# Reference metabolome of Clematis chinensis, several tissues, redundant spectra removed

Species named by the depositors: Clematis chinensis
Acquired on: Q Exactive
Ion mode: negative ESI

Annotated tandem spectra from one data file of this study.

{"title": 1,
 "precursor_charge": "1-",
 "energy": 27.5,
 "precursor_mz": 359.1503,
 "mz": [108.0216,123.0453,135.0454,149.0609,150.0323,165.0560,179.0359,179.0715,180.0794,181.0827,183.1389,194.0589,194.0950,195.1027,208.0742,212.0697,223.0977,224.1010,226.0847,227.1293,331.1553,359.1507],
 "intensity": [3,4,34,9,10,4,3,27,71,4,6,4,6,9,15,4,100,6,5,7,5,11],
 "ion": ["","","C8H7O2-","C9H9O2-","","C9H9O3-","","C10H11O3-","C10H12O3-•","","","","","C11H15O3-","C11H12O4-•","","C12H15O4-","","","C12H19O4-","C19H23O5-","precursor"]}
Result: The ion is C20H23O6-. Estimated probability 1.00.

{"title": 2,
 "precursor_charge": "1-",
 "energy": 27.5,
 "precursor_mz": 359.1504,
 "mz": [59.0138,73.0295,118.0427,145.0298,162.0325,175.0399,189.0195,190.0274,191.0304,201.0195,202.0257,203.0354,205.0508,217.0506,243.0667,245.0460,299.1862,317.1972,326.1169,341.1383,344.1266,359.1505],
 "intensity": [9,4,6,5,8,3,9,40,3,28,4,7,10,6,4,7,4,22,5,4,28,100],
 "ion": ["C2H3O2-","C3H5O2-","C8H6O-•","C9H5O2-","C9H6O3-•","C10H7O3-","","C10H6O4-•","","","","C11H7O4-","C11H9O4-","C12H9O4-","C14H11O4-","C13H9O5-","","","C19H18O5-•","C20H21O5-","C19H20O6-•","precursor"]}
Result: The ion is C20H23O6-. Estimated probability 1.00.

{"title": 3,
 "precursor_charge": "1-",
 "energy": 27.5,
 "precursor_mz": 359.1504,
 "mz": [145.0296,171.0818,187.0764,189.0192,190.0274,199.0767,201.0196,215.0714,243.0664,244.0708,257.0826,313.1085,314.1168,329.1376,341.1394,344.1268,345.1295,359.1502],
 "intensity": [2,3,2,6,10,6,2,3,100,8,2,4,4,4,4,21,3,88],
 "ion": ["","","","","C10H6O4-•","C13H11O2-","","","C14H11O4-","","","C18H17O5-","","","C20H21O5-","C19H20O6-•","","precursor"]}
Result: The ion is C20H23O6-. Estimated probability 1.00.

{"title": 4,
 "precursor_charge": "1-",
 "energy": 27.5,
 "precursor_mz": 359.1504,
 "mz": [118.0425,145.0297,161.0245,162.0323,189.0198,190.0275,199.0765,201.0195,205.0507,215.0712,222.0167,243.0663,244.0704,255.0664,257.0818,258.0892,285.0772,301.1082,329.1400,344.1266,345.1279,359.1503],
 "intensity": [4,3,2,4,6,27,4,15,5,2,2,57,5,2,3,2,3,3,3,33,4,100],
 "ion": ["","C9H5O2-","","","","C10H6O4-•","C13H11O2-","","C11H9O4-","C13H11O3-","","C14H11O4-","","","C15H13O4-","","C16H13O5-","C17H17O5-","C19H21O5-","C19H20O6-•","","precursor"]}
Result: The ion is C20H23O6-. Estimated probability 1.00.

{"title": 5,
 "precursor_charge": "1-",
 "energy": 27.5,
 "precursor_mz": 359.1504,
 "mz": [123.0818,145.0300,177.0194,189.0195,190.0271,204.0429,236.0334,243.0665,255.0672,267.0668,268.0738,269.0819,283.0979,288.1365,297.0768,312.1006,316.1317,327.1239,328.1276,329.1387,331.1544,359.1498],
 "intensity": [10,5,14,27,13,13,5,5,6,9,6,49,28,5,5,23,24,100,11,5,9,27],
 "ion": ["C8H11O-","C9H5O2-","C9H5O4-","","C10H6O4-•","C11H8O4-•","","C14H11O4-","C15H11O4-","","","C16H13O4-","C17H15O4-","","C17H13O5-","C18H16O5-•","C18H20O5-•","C19H19O5-","","C19H21O5-","C19H23O5-","precursor"]}
Result: The ion is C20H23O6-. Estimated probability 0.99.

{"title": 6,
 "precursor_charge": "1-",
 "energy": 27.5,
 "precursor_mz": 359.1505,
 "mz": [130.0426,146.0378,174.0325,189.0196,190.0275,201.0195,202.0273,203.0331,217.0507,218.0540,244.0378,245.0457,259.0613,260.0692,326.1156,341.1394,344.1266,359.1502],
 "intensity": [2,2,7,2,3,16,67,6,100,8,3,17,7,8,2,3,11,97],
 "ion": ["","","","","","","C11H6O4-•","","C12H9O4-","","","C13H9O5-","C14H11O5-","","","","C19H20O6-•","precursor"]}
Result: The ion is C20H23O6-. Estimated probability 1.00.

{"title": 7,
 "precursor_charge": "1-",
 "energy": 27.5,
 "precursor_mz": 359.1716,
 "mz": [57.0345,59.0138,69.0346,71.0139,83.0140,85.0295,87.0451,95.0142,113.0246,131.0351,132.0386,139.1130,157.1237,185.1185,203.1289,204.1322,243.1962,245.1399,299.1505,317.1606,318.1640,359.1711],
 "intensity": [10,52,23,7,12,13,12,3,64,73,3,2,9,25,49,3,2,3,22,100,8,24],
 "ion": ["C3H5O-","C2H3O2-","C4H5O-","C3H3O2-","C4H3O2-","C4H5O2-","C4H7O2-","","C5H5O3-","C5H7O4-","","","C9H17O2-","C10H17O3-","C10H19O4-","","","","C15H23O6-","C15H25O7-","","precursor"]}
Result: The ion is C17H27O8-. Estimated probability 0.98.

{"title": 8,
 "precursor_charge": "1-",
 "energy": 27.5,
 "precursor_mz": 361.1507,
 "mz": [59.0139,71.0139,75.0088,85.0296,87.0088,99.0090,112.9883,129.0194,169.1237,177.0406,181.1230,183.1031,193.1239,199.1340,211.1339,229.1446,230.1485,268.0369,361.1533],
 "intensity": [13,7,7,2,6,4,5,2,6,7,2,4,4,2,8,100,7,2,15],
 "ion": ["C2H3O2-","C3H3O2-","C2H3O3-","","C3H3O3-","","C4HO4-","","C10H17O2-","C6H9O6-","","","C12H17O2-","","C12H19O3-","C12H21O4-","","","precursor"]}
Result: Best ion formula, uncertain: C16H25O9-. Estimated probability 0.82.

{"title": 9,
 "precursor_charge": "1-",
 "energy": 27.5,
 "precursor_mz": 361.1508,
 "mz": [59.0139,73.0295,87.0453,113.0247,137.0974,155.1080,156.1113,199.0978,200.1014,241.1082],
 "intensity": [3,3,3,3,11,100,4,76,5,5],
 "ion": ["","","","","C9H13O-","C9H15O2-","","C10H15O4-","","C12H17O5-"]}
Result: The ion is C16H25O9-. Estimated probability 1.00.

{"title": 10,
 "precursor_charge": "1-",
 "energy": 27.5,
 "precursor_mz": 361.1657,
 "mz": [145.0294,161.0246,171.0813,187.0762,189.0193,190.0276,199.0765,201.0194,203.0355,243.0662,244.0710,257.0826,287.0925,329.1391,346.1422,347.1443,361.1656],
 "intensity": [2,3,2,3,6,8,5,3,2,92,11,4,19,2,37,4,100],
 "ion": ["","","","","","","C13H11O2-","","","C14H11O4-","","C15H13O4-","C16H15O5-","","C19H22O6-•","","precursor"]}
Result: Likely formula C20H26O6 ([M-H]-, ion C20H25O6-). Estimated probability 1.00.

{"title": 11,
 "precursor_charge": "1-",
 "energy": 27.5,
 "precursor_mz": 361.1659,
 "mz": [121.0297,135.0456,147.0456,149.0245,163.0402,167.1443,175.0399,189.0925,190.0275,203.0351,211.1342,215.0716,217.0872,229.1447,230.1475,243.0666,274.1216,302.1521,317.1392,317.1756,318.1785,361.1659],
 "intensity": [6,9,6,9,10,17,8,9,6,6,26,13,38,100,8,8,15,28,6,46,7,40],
 "ion": ["C7H5O2-","C8H7O2-","C9H7O2-","C8H5O3-","C9H7O3-","C11H19O-","C10H7O3-","C12H13O2-","","C11H7O4-","C12H19O3-","C13H11O3-","C13H13O3-","C12H21O4-","","C14H11O4-","C16H18O4-•","C18H22O4-•","C18H21O5-","C19H25O4-","","precursor"]}
Result: Likely formula C20H26O6 ([M-H]-, ion C20H25O6-). Estimated probability 0.94.

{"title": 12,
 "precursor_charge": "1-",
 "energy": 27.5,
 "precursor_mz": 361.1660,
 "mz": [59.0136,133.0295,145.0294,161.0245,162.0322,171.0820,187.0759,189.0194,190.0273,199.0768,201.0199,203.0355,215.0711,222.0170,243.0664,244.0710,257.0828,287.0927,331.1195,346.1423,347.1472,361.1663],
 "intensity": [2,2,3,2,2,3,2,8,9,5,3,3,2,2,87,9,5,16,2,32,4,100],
 "ion": ["","","","","","","","","C10H6O4-•","C13H11O2-","","","","","C14H11O4-","","C15H13O4-","C16H15O5-","","C19H22O6-•","","precursor"]}
Result: Likely formula C20H26O6 ([M-H]-, ion C20H25O6-). Estimated probability 0.99.

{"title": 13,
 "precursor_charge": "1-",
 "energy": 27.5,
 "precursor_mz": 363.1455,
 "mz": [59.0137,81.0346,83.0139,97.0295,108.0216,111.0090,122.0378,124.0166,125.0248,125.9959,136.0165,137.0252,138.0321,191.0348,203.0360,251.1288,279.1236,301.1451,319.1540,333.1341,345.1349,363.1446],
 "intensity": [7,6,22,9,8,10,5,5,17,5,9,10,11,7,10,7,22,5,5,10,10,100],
 "ion": ["C2H3O2-","C5H5O-","C4H3O2-","C5H5O2-","C6H4O2-•","C5H3O3-","C7H6O2-•","C6H4O3-•","C6H5O3-","","C7H4O3-•","C7H5O3-","C7H6O3-•","C10H7O4-","C11H7O4-","C14H19O4-","C15H19O5-","C18H21O4-","C18H23O5-","C18H21O6-","C19H21O6-","precursor"]}
Result: Likely formula C19H24O7 ([M-H]-, ion C19H23O7-). Estimated probability 0.97.

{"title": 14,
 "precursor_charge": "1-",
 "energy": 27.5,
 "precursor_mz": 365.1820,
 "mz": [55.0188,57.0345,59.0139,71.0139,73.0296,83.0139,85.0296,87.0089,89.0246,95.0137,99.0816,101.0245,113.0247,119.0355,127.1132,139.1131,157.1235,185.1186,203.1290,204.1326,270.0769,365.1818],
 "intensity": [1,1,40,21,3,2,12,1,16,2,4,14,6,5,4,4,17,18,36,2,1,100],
 "ion": ["","","C2H3O2-","C3H3O2-","C3H5O2-","C4H3O2-","C4H5O2-","","C3H5O3-","C5H3O2-","C6H11O-","C4H5O3-","C5H5O3-","C4H7O4-","C8H15O-","C9H15O-","C9H17O2-","C10H17O3-","C10H19O4-","","","precursor"]}
Result: The ion is C16H29O9-. Estimated probability 1.00.

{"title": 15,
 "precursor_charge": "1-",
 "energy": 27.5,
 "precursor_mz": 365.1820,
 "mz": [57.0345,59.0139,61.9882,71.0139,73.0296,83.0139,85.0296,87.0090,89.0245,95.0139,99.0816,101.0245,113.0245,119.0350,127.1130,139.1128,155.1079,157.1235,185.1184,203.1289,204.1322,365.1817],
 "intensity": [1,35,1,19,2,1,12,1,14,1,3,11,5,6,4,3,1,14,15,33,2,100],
 "ion": ["","C2H3O2-","","C3H3O2-","C3H5O2-","","C4H5O2-","C3H3O3-","C3H5O3-","C5H3O2-","C6H11O-","C4H5O3-","C5H5O3-","C4H7O4-","C8H15O-","C9H15O-","","C9H17O2-","C10H17O3-","C10H19O4-","","precursor"]}
Result: The ion is C16H29O9-. Estimated probability 1.00.

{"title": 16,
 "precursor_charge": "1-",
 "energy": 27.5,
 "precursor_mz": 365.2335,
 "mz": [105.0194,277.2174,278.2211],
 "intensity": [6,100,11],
 "ion": ["C3H5O4-","C18H29O2-",""]}
Result: Likely formula C21H34O5 ([M-H]-, ion C21H33O5-). Estimated probability 0.99.

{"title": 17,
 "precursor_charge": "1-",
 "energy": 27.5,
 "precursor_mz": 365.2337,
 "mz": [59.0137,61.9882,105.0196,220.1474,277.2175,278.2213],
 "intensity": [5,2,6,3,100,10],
 "ion": ["C2H3O2-","","C3H5O4-","","C18H29O2-",""]}
Result: Likely formula C21H34O5 ([M-H]-, ion C21H33O5-). Estimated probability 0.99.

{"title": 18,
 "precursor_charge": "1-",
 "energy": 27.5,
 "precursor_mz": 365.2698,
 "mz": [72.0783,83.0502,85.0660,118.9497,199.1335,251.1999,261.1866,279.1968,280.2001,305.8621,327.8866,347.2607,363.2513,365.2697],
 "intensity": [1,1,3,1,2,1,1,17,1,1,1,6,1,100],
 "ion": ["","C5H7O-","C5H9O-","","C11H19O3-","","C17H25O2-","C17H27O3-","","","","C22H35O3-","","precursor"]}
Result: The ion is C22H37O4-. Estimated probability 1.00.

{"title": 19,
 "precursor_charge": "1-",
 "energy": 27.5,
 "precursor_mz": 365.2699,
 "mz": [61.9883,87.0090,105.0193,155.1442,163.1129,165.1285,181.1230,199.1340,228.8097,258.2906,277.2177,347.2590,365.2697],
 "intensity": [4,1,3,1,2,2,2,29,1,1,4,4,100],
 "ion": ["","C3H3O3-","C3H5O4-","C10H19O-","C11H15O-","C11H17O-","C11H17O2-","C11H19O3-","","","C18H29O2-","C22H35O3-","precursor"]}
Result: The ion is C22H37O4-. Estimated probability 1.00.

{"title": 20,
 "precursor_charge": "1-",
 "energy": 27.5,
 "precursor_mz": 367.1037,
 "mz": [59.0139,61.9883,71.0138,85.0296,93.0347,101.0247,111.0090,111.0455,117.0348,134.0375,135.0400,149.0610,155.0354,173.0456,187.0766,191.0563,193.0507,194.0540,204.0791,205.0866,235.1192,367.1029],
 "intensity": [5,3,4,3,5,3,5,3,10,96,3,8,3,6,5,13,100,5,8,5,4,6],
 "ion": ["","","","","C6H5O-","","","C6H7O2-","C8H5O-","C8H6O2-•","","C9H9O2- (piece *C=Cc1ccc(O)c(OC)c1)","C7H7O4-","C7H9O5- (piece *C1CC(O)(C(=O)O)CC(O)C1O)","","C7H11O6- quinate","C10H9O4- (piece *OC(=O)C=Cc1ccc(O)c(OC)c1)","","","","","precursor"]}
Result: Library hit: 3-O-Feruloylquinic acid; C17H20O9; [M-H]-; COc1cc(C=CC(=O)OC2CC(O)(C(=O)O)CC(O)C2O)ccc1O. No standard was run, so an isomer is possible.

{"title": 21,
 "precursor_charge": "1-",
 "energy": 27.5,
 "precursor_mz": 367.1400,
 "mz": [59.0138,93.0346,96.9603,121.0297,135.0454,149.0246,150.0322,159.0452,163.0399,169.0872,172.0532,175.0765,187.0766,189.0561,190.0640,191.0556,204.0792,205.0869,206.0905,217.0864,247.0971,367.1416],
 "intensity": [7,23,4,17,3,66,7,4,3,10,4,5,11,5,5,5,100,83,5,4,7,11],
 "ion": ["C2H3O2-","C6H5O-","","C7H5O2-","","C8H5O3-","","","","C9H13O3-","","C11H11O2-","C12H11O2-","C11H9O3-","","C7H11O6-","C12H12O3-•","C12H13O3-","","","C14H15O4-","precursor"]}
Result: Likely formula C18H24O8 ([M-H]-, ion C18H23O8-). Estimated probability 0.98.

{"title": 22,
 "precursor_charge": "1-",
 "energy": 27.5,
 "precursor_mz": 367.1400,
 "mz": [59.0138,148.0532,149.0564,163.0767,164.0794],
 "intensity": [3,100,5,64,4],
 "ion": ["","C9H8O2-•","","C10H11O2-",""]}
Result: Likely formula C18H24O8 ([M-H]-, ion C18H23O8-). Estimated probability 0.97.

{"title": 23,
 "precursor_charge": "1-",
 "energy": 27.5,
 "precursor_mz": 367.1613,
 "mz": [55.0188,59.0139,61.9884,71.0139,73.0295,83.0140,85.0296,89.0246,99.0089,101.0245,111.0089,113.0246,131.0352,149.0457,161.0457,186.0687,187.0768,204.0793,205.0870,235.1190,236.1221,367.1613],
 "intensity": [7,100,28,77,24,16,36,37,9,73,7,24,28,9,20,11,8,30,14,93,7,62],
 "ion": ["C3H3O-","C2H3O2-","","C3H3O2-","C3H5O2-","C4H3O2-","C4H5O2-","C3H5O3-","C4H3O3-","C4H5O3-","C5H3O3-","C5H5O3-","C5H7O4-","C5H9O5-","C6H9O5-","C12H10O2-•","C12H11O2-","C12H12O3-•","C12H13O3-","C10H19O6-","","precursor"]}
Result: The ion is C15H27O10-. Estimated probability 1.00.

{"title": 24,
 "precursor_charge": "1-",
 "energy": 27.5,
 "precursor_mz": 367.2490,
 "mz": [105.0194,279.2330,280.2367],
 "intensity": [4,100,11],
 "ion": ["C3H5O4-","C18H31O2-",""]}
Result: Likely formula C21H36O5 ([M-H]-, ion C21H35O5-). Estimated probability 0.99.

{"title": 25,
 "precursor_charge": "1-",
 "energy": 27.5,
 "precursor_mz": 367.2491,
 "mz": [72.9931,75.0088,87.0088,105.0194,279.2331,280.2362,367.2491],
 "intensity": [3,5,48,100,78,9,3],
 "ion": ["","C2H3O3-","C3H3O3-","C3H5O4-","C18H31O2-","","precursor"]}
Result: The ion is C21H35O5-. Estimated probability 1.00.
